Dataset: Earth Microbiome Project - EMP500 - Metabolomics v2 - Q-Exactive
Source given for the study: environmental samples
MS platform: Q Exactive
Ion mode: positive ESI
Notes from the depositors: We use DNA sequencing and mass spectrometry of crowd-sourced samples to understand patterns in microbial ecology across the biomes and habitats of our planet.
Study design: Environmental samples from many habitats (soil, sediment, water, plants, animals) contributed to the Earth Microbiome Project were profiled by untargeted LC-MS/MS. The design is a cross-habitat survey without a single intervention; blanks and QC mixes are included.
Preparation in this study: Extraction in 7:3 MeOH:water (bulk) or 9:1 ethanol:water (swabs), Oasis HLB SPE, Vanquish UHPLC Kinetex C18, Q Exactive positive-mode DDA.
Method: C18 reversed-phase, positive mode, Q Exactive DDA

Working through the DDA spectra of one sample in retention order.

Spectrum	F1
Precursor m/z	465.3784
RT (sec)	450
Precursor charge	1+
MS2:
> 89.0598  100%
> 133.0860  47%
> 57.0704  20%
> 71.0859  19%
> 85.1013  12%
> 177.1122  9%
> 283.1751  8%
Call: Likely formula C25H52O7 ([M+H]+, ion C25H53O7+). (p = 0.97).
Peak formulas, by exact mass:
283.1751 C12H27O7+ loss of C13H26
85.1013 C6H13+
71.0859 C5H11+
57.0704 C4H9+
Ranked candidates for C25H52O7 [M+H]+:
CCCCCCCCCCCCCOCCOCCOCCOCCOCCOCCO 0.30
CC(C)CCCCCCCCCCOCCOCCOCCOCCOCCOCCO 0.12
none of these 0.58

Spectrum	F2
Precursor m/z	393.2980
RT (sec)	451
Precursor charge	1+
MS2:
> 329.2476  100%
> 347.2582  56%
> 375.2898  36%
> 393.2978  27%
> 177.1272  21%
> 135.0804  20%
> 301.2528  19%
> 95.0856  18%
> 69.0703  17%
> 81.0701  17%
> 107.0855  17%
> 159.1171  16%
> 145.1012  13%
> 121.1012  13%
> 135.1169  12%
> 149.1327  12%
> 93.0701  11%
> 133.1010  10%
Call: Composition C24H41O4+; not identified further. (p = 0.99).
Peak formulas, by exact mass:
393.2978 precursor
375.2898 C24H39O3+ loss of H2O
347.2582 C22H35O3+ loss of C2H6O
329.2476 C22H33O2+ loss of C2H8O2
301.2528 C21H33O+ loss of C3H8O3
177.1272 C12H17O+
159.1171 C12H15+
149.1327 C11H17+
145.1012 C11H13+
135.1169 C10H15+
135.0804 C9H11O+
133.1010 C10H13+
121.1012 C9H13+
107.0855 C8H11+
95.0856 C7H11+
93.0701 C7H9+
81.0701 C6H9+
69.0703 C5H9+

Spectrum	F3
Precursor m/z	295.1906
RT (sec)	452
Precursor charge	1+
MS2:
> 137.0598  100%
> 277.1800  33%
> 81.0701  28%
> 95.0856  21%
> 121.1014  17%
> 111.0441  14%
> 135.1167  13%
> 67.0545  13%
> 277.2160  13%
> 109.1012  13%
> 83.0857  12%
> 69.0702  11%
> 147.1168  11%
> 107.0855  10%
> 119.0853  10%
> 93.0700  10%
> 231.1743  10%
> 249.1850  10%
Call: Composition C17H27O4+; not identified further. (p = 0.99).
Peak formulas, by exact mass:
277.1800 C17H25O3+ loss of H2O
249.1850 C16H25O2+ loss of CH2O2
231.1743 C16H23O+ loss of CH2O2 + H2O
147.1168 C11H15+ loss of C6H12O4
137.0598 C8H9O2+ loss of C9H18O2
135.1167 C10H15+ loss of C7H12O4
121.1014 C9H13+ loss of C8H14O4
119.0853 C9H11+ loss of C8H16O4
111.0441 C6H7O2+ loss of C11H20O2
109.1012 C8H13+ loss of C9H14O4
107.0855 C8H11+ loss of C9H16O4
95.0856 C7H11+
93.0700 C7H9+
83.0857 C6H11+
81.0701 C6H9+
69.0702 C5H9+
67.0545 C5H7+

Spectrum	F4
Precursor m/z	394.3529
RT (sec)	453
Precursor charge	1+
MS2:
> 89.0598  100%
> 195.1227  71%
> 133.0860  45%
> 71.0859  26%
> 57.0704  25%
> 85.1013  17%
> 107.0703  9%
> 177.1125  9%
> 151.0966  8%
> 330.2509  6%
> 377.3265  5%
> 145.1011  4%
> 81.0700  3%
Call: Likely formula C21H44O5 ([M+NH4]+, ion C21H48NO5+). Class: Organooxygen compounds. (p = 0.98).
Peak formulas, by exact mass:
377.3265 C21H45O5+ loss of NH3
195.1227 C8H19O5+ loss of C13H29N
151.0966 C6H15O4+
107.0703 C4H11O3+
85.1013 C6H13+
71.0859 C5H11+
57.0704 C4H9+
Ranked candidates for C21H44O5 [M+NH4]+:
2-[2-[2-(2-tridecoxyethoxy)ethoxy]ethoxy]ethanol, CCCCCCCCCCCCCOCCOCCOCCOCCO 0.30
2-[2-[2-[2-(11-methyldodecoxy)ethoxy]ethoxy]ethoxy]ethanol, CC(C)CCCCCCCCCCOCCOCCOCCOCCO 0.05
none of these 0.65

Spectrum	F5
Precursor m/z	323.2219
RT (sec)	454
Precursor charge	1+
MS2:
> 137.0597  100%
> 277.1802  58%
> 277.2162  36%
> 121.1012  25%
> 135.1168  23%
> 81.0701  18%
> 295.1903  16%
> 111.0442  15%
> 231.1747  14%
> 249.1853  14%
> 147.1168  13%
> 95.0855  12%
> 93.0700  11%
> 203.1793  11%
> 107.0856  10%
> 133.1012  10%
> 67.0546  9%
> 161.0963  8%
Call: Composition C19H31O4+; not identified further. (p = 0.99).
Peak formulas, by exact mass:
295.1903 C17H27O4+ loss of C2H4
277.2162 C18H29O2+ loss of CH2O2
277.1802 C17H25O3+ loss of C2H6O
249.1853 C16H25O2+ loss of C3H6O2
231.1747 C16H23O+ loss of C3H8O3
203.1793 C15H23+ loss of C4H8O4
161.0963 C11H13O+ loss of C8H18O3
147.1168 C11H15+ loss of C8H16O4
137.0597 C8H9O2+ loss of C11H22O2
135.1168 C10H15+ loss of C9H16O4
133.1012 C10H13+ loss of C9H18O4
121.1012 C9H13+
111.0442 C6H7O2+
107.0856 C8H11+
95.0855 C7H11+
93.0700 C7H9+
81.0701 C6H9+
67.0546 C5H7+

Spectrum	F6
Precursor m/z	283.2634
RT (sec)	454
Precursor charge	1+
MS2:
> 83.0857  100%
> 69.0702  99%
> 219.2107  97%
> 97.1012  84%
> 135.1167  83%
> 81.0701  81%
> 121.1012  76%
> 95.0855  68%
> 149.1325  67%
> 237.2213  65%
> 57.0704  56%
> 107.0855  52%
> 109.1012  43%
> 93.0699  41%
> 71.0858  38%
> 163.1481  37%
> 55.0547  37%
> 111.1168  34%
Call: Lipid FA 18:1 (C18H34O2, [M+H]+), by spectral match. (fatty acid).
Peak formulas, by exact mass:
219.2107 C16H27+ loss of C2H8O2
149.1325 C11H17+ loss of C7H18O2
135.1167 C10H15+ loss of C8H20O2
121.1012 C9H13+ loss of C9H22O2
111.1168 C8H15+ loss of C10H20O2
109.1012 C8H13+ loss of C10H22O2
107.0855 C8H11+ loss of C10H24O2
97.1012 C7H13+ loss of C11H22O2
95.0855 C7H11+ loss of C11H24O2
93.0699 C7H9+ loss of C11H26O2
83.0857 C6H11+
81.0701 C6H9+
71.0858 C5H11+
69.0702 C5H9+
57.0704 C4H9+
55.0547 C4H7+

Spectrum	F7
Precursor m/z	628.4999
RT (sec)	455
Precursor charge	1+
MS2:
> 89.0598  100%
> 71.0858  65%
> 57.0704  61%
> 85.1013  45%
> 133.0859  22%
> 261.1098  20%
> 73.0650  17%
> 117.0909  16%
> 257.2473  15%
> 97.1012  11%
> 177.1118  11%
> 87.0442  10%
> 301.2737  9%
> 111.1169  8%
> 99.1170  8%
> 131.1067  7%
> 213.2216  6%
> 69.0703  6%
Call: Likely formula C32H66O10 ([M+NH4]+, ion C32H70NO10+). Class: Organooxygen compounds. (p = 0.93).
Peak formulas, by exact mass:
301.2737 C18H37O3+
257.2473 C16H33O2+
213.2216 C14H29O+
177.1118 C8H17O4+
133.0859 C6H13O3+
131.1067 C7H15O2+
117.0909 C6H13O2+
111.1169 C8H15+
99.1170 C7H15+
97.1012 C7H13+
89.0598 C4H9O2+
87.0442 C4H7O2+
85.1013 C6H13+
73.0650 C4H9O+
71.0858 C5H11+
69.0703 C5H9+
57.0704 C4H9+
Ranked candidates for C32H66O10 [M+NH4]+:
CCCCCCCCCCOCC(C)OCC(C)OCC(C)OCC(C)OCCOCCOCCOCCOCCO (in silico) 0.17
none of these 0.83

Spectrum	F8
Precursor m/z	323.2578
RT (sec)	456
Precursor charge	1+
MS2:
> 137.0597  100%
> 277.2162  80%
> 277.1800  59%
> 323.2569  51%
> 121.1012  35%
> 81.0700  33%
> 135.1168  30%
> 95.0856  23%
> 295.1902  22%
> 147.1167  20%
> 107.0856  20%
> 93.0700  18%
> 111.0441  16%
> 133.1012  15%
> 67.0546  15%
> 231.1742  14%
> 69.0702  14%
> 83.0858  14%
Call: Composition C20H35O3+; not identified further. (p = 0.99).
Peak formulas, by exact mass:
323.2569 precursor
277.2162 C18H29O2+ loss of C2H6O
147.1167 C11H15+ loss of C9H20O3
137.0597 C8H9O2+ loss of C12H26O
135.1168 C10H15+ loss of C10H20O3
133.1012 C10H13+ loss of C10H22O3
121.1012 C9H13+
111.0441 C6H7O2+
107.0856 C8H11+
95.0856 C7H11+
93.0700 C7H9+
83.0858 C6H11+
81.0700 C6H9+
69.0702 C5H9+
67.0546 C5H7+

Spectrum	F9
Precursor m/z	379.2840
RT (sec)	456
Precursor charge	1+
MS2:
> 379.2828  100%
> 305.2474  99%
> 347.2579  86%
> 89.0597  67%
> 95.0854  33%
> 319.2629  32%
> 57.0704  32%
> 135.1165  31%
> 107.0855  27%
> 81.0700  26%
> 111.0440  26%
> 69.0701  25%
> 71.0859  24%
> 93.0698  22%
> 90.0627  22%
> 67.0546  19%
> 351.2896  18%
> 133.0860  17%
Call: Composition C23H39O4+; not identified further. (p = 0.99).
Peak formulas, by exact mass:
379.2828 precursor
351.2896 C22H39O3+ loss of CO
347.2579 C22H35O3+ loss of CH4O
319.2629 C21H35O2+ loss of C2H4O2
305.2474 C20H33O2+ loss of C3H6O2
135.1165 C10H15+
111.0440 C6H7O2+
107.0855 C8H11+
95.0854 C7H11+
93.0698 C7H9+
81.0700 C6H9+
71.0859 C5H11+
69.0701 C5H9+
67.0546 C5H7+
57.0704 C4H9+

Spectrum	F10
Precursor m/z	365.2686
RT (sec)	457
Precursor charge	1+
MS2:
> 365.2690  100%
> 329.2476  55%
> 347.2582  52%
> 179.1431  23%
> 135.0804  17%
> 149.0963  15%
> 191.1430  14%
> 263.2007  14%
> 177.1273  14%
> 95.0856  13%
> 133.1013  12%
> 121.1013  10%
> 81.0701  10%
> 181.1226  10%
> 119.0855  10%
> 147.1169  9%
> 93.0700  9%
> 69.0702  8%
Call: Likely formula C22H36O4 ([M+H]+, ion C22H37O4+). (p = 0.76).
Peak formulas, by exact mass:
365.2690 precursor
347.2582 C22H35O3+ loss of H2O
329.2476 C22H33O2+ loss of 2 H2O
263.2007 C17H27O2+ loss of C5H10O2
191.1430 C13H19O+ loss of C9H18O3
181.1226 C11H17O2+ loss of C11H20O2
179.1431 C12H19O+ loss of C10H18O3
177.1273 C12H17O+ loss of C10H20O3
149.0963 C10H13O+
147.1169 C11H15+
135.0804 C9H11O+
133.1013 C10H13+
121.1013 C9H13+
119.0855 C9H11+
95.0856 C7H11+
93.0700 C7H9+
81.0701 C6H9+
69.0702 C5H9+

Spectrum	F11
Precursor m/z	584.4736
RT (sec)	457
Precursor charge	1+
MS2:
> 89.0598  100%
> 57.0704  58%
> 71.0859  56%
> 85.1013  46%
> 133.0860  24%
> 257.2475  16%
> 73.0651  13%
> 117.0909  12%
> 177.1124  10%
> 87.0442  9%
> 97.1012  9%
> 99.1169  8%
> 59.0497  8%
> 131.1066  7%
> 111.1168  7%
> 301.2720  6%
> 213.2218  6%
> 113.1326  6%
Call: Likely formula C30H62O9 ([M+NH4]+, ion C30H66NO9+). Class: Organooxygen compounds. (p = 0.95).
Peak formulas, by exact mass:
257.2475 C16H33O2+
213.2218 C14H29O+
177.1124 C8H17O4+
133.0860 C6H13O3+
131.1066 C7H15O2+
117.0909 C6H13O2+
113.1326 C8H17+
111.1168 C8H15+
99.1169 C7H15+
97.1012 C7H13+
89.0598 C4H9O2+
87.0442 C4H7O2+
85.1013 C6H13+
73.0651 C4H9O+
71.0859 C5H11+
59.0497 C3H7O+
57.0704 C4H9+
Ranked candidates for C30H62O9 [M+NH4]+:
CCCCCCCCCCCCCCOCCOCCOCCOCCOCCOCCOCCOCCO 0.50
none of these 0.50

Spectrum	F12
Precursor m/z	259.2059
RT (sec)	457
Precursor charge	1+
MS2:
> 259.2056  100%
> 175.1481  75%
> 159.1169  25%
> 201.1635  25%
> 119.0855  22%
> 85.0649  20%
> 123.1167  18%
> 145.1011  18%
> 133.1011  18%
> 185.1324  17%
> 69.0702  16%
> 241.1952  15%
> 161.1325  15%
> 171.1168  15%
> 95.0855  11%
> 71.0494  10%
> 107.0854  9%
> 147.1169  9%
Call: Composition C18H27O+; not identified further. Class: Prenol lipids. (p = 1.00).
Peak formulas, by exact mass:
259.2056 precursor
241.1952 C18H25+ loss of H2O
201.1635 C15H21+ loss of C3H6O
185.1324 C14H17+ loss of C4H10O
175.1481 C13H19+ loss of C5H8O
171.1168 C13H15+ loss of C5H12O
161.1325 C12H17+ loss of C6H10O
159.1169 C12H15+ loss of C6H12O
147.1169 C11H15+ loss of C7H12O
145.1011 C11H13+ loss of C7H14O
133.1011 C10H13+ loss of C8H14O
123.1167 C9H15+ loss of C9H12O
119.0855 C9H11+ loss of C9H16O
107.0854 C8H11+ loss of C10H16O
95.0855 C7H11+ loss of C11H16O
85.0649 C5H9O+ loss of C13H18
71.0494 C4H7O+ loss of C14H20
69.0702 C5H9+ loss of C13H18O

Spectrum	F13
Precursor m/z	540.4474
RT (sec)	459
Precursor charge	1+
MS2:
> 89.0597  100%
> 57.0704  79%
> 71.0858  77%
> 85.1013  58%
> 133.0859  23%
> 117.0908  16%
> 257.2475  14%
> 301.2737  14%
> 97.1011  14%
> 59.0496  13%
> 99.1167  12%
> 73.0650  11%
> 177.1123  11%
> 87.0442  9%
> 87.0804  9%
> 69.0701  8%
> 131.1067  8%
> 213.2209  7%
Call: Likely formula C28H58O8 ([M+NH4]+, ion C28H62NO8+). Class: Organooxygen compounds. (p = 0.96).
Peak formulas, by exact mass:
257.2475 C16H33O2+
213.2209 C14H29O+
131.1067 C7H15O2+
117.0908 C6H13O2+
99.1167 C7H15+
97.1011 C7H13+
87.0804 C5H11O+
87.0442 C4H7O2+
85.1013 C6H13+
73.0650 C4H9O+
71.0858 C5H11+
69.0701 C5H9+
59.0496 C3H7O+
57.0704 C4H9+
Ranked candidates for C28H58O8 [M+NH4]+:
CCCCCCCCCCCCCCOCCOCCOCCOCCOCCOCCOCCO 0.48
none of these 0.52

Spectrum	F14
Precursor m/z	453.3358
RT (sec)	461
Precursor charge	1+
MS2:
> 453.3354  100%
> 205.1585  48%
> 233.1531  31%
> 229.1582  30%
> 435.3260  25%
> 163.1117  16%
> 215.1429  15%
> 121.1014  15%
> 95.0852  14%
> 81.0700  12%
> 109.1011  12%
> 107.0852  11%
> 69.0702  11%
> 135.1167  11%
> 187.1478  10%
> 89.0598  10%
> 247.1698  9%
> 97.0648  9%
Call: Composition C30H45O3+; not identified further. (p = 0.92).
Peak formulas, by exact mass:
453.3354 precursor
435.3260 C30H43O2+ loss of H2O
247.1698 C16H23O2+
233.1531 C15H21O2+
229.1582 C16H21O+
215.1429 C15H19O+
205.1585 C14H21O+
187.1478 C14H19+
163.1117 C11H15O+
135.1167 C10H15+
121.1014 C9H13+
109.1011 C8H13+
107.0852 C8H11+
97.0648 C6H9O+
95.0852 C7H11+
81.0700 C6H9+
69.0702 C5H9+

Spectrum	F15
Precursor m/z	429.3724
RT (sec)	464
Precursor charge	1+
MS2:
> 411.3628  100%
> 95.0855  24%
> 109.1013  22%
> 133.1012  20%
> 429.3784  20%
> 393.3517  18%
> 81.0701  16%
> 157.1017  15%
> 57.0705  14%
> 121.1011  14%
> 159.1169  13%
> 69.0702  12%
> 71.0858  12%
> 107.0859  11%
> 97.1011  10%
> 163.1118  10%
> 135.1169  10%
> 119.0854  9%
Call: Likely formula C29H48O2 ([M+H]+, ion C29H49O2+). Class: Steroids and steroid derivatives. (p = 0.75).
Peak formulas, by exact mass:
411.3628 C29H47O+ loss of H2O
393.3517 C29H45+ loss of 2 H2O
163.1118 C11H15O+
159.1169 C12H15+
157.1017 C12H13+
135.1169 C10H15+
133.1012 C10H13+
121.1011 C9H13+
119.0854 C9H11+
109.1013 C8H13+
107.0859 C8H11+
97.1011 C7H13+
95.0855 C7H11+
81.0701 C6H9+
71.0858 C5H11+
69.0702 C5H9+
57.0705 C4H9+
Ranked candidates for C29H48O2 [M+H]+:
6alpha-hydroxystigmast-4-en-3-one, CCC(CCC(C)C1CCC2C3CC(O)C4=CC(=O)CCC4(C)C3CCC12C)C(C)C 0.09
CCC(CCC(C)C1CCC2C3C(=O)C=C4CC(O)CCC4(C)C3CCC12C)C(C)C 0.08
none of these 0.83

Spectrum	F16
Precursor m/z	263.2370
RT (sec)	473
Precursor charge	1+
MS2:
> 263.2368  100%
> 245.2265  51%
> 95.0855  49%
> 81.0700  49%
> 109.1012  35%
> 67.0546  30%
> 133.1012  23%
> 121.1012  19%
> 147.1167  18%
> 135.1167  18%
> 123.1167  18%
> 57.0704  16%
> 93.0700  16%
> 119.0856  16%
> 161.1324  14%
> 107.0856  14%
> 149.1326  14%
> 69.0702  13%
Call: Composition C18H31O+; not identified further. Class: Fatty Acyls. (p = 1.00).
Peak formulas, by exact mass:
263.2368 precursor
245.2265 C18H29+ loss of H2O
161.1324 C12H17+ loss of C6H14O
149.1326 C11H17+ loss of C7H14O
147.1167 C11H15+ loss of C7H16O
135.1167 C10H15+ loss of C8H16O
133.1012 C10H13+ loss of C8H18O
123.1167 C9H15+ loss of C9H16O
121.1012 C9H13+ loss of C9H18O
119.0856 C9H11+ loss of C9H20O
109.1012 C8H13+ loss of C10H18O
107.0856 C8H11+ loss of C10H20O
95.0855 C7H11+ loss of C11H20O
93.0700 C7H9+ loss of C11H22O
81.0700 C6H9+ loss of C12H22O
69.0702 C5H9+ loss of C13H22O
67.0546 C5H7+ loss of C13H24O
57.0704 C4H9+

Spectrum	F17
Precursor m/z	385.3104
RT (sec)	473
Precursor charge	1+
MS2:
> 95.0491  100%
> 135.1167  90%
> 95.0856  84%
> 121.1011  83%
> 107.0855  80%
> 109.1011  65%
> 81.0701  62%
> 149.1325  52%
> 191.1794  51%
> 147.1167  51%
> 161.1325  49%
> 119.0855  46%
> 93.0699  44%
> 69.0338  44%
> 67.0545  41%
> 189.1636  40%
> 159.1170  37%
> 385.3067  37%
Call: Composition C26H41O2+; not identified further. Class: Steroids and steroid derivatives. (p = 1.00).
Peak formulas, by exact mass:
385.3067 precursor
191.1794 C14H23+ loss of C12H18O2
189.1636 C14H21+ loss of C12H20O2
161.1325 C12H17+
159.1170 C12H15+
149.1325 C11H17+
147.1167 C11H15+
135.1167 C10H15+
121.1011 C9H13+
119.0855 C9H11+
109.1011 C8H13+
107.0855 C8H11+
95.0856 C7H11+
95.0491 C6H7O+
93.0699 C7H9+
81.0701 C6H9+
69.0338 C4H5O+
67.0545 C5H7+

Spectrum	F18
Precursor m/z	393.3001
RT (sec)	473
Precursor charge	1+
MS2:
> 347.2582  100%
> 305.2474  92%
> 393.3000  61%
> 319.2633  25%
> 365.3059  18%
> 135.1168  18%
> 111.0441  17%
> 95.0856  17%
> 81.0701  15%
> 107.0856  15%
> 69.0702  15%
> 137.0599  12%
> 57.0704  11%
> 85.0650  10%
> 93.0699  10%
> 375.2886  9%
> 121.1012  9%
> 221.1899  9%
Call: Composition C24H41O4+; not identified further. (p = 0.92).
Peak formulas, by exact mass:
393.3000 precursor
375.2886 C24H39O3+ loss of H2O
365.3059 C23H41O3+ loss of CO
347.2582 C22H35O3+ loss of C2H6O
319.2633 C21H35O2+ loss of C3H6O2
305.2474 C20H33O2+ loss of C4H8O2
221.1899 C15H25O+ loss of C9H16O3
137.0599 C8H9O2+
135.1168 C10H15+
121.1012 C9H13+
111.0441 C6H7O2+
107.0856 C8H11+
95.0856 C7H11+
93.0699 C7H9+
85.0650 C5H9O+
81.0701 C6H9+
69.0702 C5H9+
57.0704 C4H9+

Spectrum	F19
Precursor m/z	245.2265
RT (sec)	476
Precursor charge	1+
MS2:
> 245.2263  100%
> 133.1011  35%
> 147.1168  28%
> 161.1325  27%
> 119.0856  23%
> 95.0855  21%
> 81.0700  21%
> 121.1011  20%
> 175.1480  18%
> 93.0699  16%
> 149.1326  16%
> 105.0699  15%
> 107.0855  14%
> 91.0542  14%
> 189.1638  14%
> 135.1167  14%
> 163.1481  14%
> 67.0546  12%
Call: Composition C18H29+; not identified further. (p = 1.00).
Peak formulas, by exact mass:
245.2263 precursor
189.1638 C14H21+ loss of C4H8
175.1480 C13H19+ loss of C5H10
163.1481 C12H19+ loss of C6H10
161.1325 C12H17+ loss of C6H12
149.1326 C11H17+ loss of C7H12
147.1168 C11H15+ loss of C7H14
135.1167 C10H15+ loss of C8H14
133.1011 C10H13+ loss of C8H16
121.1011 C9H13+ loss of C9H16
119.0856 C9H11+ loss of C9H18
107.0855 C8H11+ loss of C10H18
105.0699 C8H9+ loss of C10H20
95.0855 C7H11+ loss of C11H18
93.0699 C7H9+ loss of C11H20
91.0542 C7H7+ loss of C11H22
81.0700 C6H9+ loss of C12H20
67.0546 C5H7+ loss of C13H22

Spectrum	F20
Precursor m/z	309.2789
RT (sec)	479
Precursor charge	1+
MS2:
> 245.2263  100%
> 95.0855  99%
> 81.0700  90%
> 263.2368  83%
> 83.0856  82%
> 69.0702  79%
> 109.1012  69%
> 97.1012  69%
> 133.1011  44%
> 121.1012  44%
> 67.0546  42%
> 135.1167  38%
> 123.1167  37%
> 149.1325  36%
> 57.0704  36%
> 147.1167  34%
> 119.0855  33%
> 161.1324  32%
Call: Likely formula C20H36O2 ([M+H]+, ion C20H37O2+). Class: Fatty Acyls. (p = 0.70).
Peak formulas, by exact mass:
263.2368 C18H31O+ loss of C2H6O
245.2263 C18H29+ loss of C2H8O2
161.1324 C12H17+ loss of C8H20O2
149.1325 C11H17+ loss of C9H20O2
147.1167 C11H15+ loss of C9H22O2
135.1167 C10H15+ loss of C10H22O2
133.1011 C10H13+ loss of C10H24O2
123.1167 C9H15+ loss of C11H22O2
121.1012 C9H13+ loss of C11H24O2
119.0855 C9H11+ loss of C11H26O2
109.1012 C8H13+
97.1012 C7H13+
95.0855 C7H11+
83.0856 C6H11+
81.0700 C6H9+
69.0702 C5H9+
67.0546 C5H7+
57.0704 C4H9+

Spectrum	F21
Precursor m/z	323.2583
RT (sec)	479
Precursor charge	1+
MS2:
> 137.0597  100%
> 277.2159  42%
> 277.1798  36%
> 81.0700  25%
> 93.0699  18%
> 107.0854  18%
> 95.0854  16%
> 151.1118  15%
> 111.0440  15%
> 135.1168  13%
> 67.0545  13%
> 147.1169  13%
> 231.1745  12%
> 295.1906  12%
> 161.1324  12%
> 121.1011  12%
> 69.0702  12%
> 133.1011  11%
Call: Composition C20H35O3+; not identified further. (p = 0.99).
Peak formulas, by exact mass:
277.2159 C18H29O2+ loss of C2H6O
161.1324 C12H17+ loss of C8H18O3
151.1118 C10H15O+ loss of C10H20O2
147.1169 C11H15+ loss of C9H20O3
137.0597 C8H9O2+ loss of C12H26O
135.1168 C10H15+ loss of C10H20O3
133.1011 C10H13+ loss of C10H22O3
121.1011 C9H13+
111.0440 C6H7O2+
107.0854 C8H11+
95.0854 C7H11+
93.0699 C7H9+
81.0700 C6H9+
69.0702 C5H9+
67.0545 C5H7+

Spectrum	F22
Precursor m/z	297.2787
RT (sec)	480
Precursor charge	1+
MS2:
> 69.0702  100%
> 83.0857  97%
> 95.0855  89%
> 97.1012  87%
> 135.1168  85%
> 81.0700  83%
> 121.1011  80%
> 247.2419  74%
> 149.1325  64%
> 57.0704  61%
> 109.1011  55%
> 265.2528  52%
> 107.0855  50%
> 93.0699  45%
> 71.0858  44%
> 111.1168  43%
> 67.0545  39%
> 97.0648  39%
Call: Composition C19H37O2+; not identified further. Class: Fatty Acyls. (p = 1.00).
Peak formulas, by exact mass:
265.2528 C18H33O+ loss of CH4O
247.2419 C18H31+ loss of CH6O2
149.1325 C11H17+ loss of C8H20O2
135.1168 C10H15+ loss of C9H22O2
121.1011 C9H13+ loss of C10H24O2
111.1168 C8H15+ loss of C11H22O2
109.1011 C8H13+ loss of C11H24O2
107.0855 C8H11+ loss of C11H26O2
97.1012 C7H13+
97.0648 C6H9O+
95.0855 C7H11+
93.0699 C7H9+
83.0857 C6H11+
81.0700 C6H9+
71.0858 C5H11+
69.0702 C5H9+
67.0545 C5H7+
57.0704 C4H9+

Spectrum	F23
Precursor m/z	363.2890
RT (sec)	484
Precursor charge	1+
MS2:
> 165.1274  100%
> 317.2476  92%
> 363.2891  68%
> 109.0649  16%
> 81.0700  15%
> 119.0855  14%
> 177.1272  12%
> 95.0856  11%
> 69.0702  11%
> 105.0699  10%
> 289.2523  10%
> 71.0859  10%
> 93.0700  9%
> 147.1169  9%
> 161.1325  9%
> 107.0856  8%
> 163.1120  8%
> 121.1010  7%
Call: Composition C23H39O3+; not identified further. (p = 0.92).
Peak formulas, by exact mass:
363.2891 precursor
317.2476 C21H33O2+ loss of C2H6O
289.2523 C20H33O+ loss of C3H6O2
177.1272 C12H17O+ loss of C11H22O2
165.1274 C11H17O+ loss of C12H22O2
163.1120 C11H15O+
161.1325 C12H17+
147.1169 C11H15+
121.1010 C9H13+
119.0855 C9H11+
109.0649 C7H9O+
107.0856 C8H11+
105.0699 C8H9+
95.0856 C7H11+
93.0700 C7H9+
81.0700 C6H9+
71.0859 C5H11+
69.0702 C5H9+

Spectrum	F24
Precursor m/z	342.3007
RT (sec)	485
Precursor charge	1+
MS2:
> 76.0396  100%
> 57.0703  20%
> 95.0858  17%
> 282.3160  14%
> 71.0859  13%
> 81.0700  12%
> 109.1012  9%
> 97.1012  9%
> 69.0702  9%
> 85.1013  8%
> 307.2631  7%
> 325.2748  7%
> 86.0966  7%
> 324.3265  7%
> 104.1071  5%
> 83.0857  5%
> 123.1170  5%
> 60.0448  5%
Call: Tentative: N-Stearoylglycine (C20H39NO3, [M+H]+), CCCCCCCCCCCCCCCCCC(=O)NCC(=O)O, or a close isomer. Chain isomers are possible.
Peak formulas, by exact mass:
123.1170 C9H15+
109.1012 C8H13+
104.1071 C5H14NO+
97.1012 C7H13+
95.0858 C7H11+
86.0966 C5H12N+
85.1013 C6H13+
83.0857 C6H11+
81.0700 C6H9+
76.0396 C2H6NO2+
71.0859 C5H11+
69.0702 C5H9+
57.0703 C4H9+

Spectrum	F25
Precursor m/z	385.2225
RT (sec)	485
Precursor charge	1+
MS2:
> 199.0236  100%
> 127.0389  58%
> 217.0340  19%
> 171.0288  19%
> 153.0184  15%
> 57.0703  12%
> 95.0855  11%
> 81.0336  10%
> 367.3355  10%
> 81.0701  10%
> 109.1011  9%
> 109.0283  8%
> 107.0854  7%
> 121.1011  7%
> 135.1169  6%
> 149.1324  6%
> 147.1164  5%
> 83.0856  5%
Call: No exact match. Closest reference: Dodecyl gallate, CCCCCCCCCCCCOC(=O)c1cc(O)c(O)c(O)c1 ([M+H]+ 339.2166), shifted by +46.0055 (+CH2O2). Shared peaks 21, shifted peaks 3. That gives C20H32O7 ([M+H]+). The formula is firmer than the structure.
Peak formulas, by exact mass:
217.0340 C8H9O7+ loss of C12H24
199.0236 C8H7O6+ loss of C12H26O
171.0288 C7H7O5+
153.0184 C7H5O4+
147.1164 C11H15+
135.1169 C10H15+
127.0389 C6H7O3+
121.1011 C9H13+
109.1011 C8H13+
109.0283 C6H5O2+
95.0855 C7H11+
83.0856 C6H11+
81.0701 C6H9+
81.0336 C5H5O+
57.0703 C4H9+

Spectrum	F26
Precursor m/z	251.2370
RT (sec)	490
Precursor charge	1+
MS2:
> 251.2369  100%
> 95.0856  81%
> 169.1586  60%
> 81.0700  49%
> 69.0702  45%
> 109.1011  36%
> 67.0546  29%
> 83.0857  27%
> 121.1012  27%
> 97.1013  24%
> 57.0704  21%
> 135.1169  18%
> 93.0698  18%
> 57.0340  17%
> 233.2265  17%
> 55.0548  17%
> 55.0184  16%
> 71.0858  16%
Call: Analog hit: FA 18:1 | [M+H-H2O]+ | delta -14.0157 | -CH2. 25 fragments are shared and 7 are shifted. Ion formula C17H31O+. The scaffold is a hypothesis.
Peak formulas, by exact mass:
251.2369 precursor
233.2265 C17H29+ loss of H2O
135.1169 C10H15+ loss of C7H16O
121.1012 C9H13+ loss of C8H18O
109.1011 C8H13+ loss of C9H18O
97.1013 C7H13+ loss of C10H18O
95.0856 C7H11+ loss of C10H20O
93.0698 C7H9+ loss of C10H22O
83.0857 C6H11+ loss of C11H20O
81.0700 C6H9+ loss of C11H22O
71.0858 C5H11+ loss of C12H20O
69.0702 C5H9+ loss of C12H22O
67.0546 C5H7+ loss of C12H24O
57.0704 C4H9+ loss of C13H22O
57.0340 C3H5O+ loss of C14H26
55.0548 C4H7+ loss of C13H24O

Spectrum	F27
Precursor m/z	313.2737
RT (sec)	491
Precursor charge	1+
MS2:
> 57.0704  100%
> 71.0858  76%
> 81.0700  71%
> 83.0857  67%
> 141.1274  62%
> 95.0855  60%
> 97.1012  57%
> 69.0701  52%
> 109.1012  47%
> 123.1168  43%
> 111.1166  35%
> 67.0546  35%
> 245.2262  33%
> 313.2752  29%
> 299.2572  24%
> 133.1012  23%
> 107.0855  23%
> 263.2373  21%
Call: Composition C19H37O3+; not identified further. Class: Fatty Acyls. (p = 1.00).
Peak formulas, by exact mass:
313.2752 precursor
299.2572 C18H35O3+ loss of CH2
263.2373 C18H31O+ loss of CH6O2
245.2262 C18H29+ loss of CH8O3
141.1274 C9H17O+ loss of C10H20O2
133.1012 C10H13+ loss of C9H24O3
123.1168 C9H15+ loss of C10H22O3
111.1166 C8H15+
109.1012 C8H13+
107.0855 C8H11+
97.1012 C7H13+
95.0855 C7H11+
83.0857 C6H11+
81.0700 C6H9+
71.0858 C5H11+
69.0701 C5H9+
67.0546 C5H7+
57.0704 C4H9+

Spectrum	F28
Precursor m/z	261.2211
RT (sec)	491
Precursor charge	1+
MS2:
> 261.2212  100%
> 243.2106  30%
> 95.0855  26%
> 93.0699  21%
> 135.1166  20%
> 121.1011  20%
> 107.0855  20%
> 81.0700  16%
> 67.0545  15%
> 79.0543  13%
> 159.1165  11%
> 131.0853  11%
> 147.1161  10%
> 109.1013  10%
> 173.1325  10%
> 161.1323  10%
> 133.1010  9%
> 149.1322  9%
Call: Composition C18H29O+; not identified further. Class: Fatty Acyls. (p = 1.00).
Peak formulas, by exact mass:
261.2212 precursor
243.2106 C18H27+ loss of H2O
173.1325 C13H17+ loss of C5H12O
161.1323 C12H17+ loss of C6H12O
159.1165 C12H15+ loss of C6H14O
149.1322 C11H17+ loss of C7H12O
147.1161 C11H15+ loss of C7H14O
135.1166 C10H15+ loss of C8H14O
133.1010 C10H13+ loss of C8H16O
131.0853 C10H11+ loss of C8H18O
121.1011 C9H13+ loss of C9H16O
109.1013 C8H13+ loss of C10H16O
107.0855 C8H11+ loss of C10H18O
95.0855 C7H11+ loss of C11H18O
93.0699 C7H9+ loss of C11H20O
81.0700 C6H9+ loss of C12H20O
79.0543 C6H7+ loss of C12H22O
67.0545 C5H7+ loss of C13H22O

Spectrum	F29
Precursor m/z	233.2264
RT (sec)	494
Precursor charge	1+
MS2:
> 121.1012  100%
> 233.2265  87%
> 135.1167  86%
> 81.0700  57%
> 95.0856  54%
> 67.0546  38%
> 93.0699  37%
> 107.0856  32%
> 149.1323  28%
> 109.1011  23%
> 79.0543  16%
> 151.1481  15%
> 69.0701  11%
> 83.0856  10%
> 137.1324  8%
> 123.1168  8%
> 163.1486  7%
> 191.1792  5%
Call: Composition C17H29+; not identified further. (p = 1.00).
Peak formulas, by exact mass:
233.2265 precursor
191.1792 C14H23+ loss of C3H6
163.1486 C12H19+ loss of C5H10
151.1481 C11H19+ loss of C6H10
149.1323 C11H17+ loss of C6H12
137.1324 C10H17+ loss of C7H12
135.1167 C10H15+ loss of C7H14
123.1168 C9H15+ loss of C8H14
121.1012 C9H13+ loss of C8H16
109.1011 C8H13+ loss of C9H16
107.0856 C8H11+ loss of C9H18
95.0856 C7H11+ loss of C10H18
93.0699 C7H9+ loss of C10H20
83.0856 C6H11+ loss of C11H18
81.0700 C6H9+ loss of C11H20
79.0543 C6H7+ loss of C11H22
69.0701 C5H9+ loss of C12H20
67.0546 C5H7+ loss of C12H22
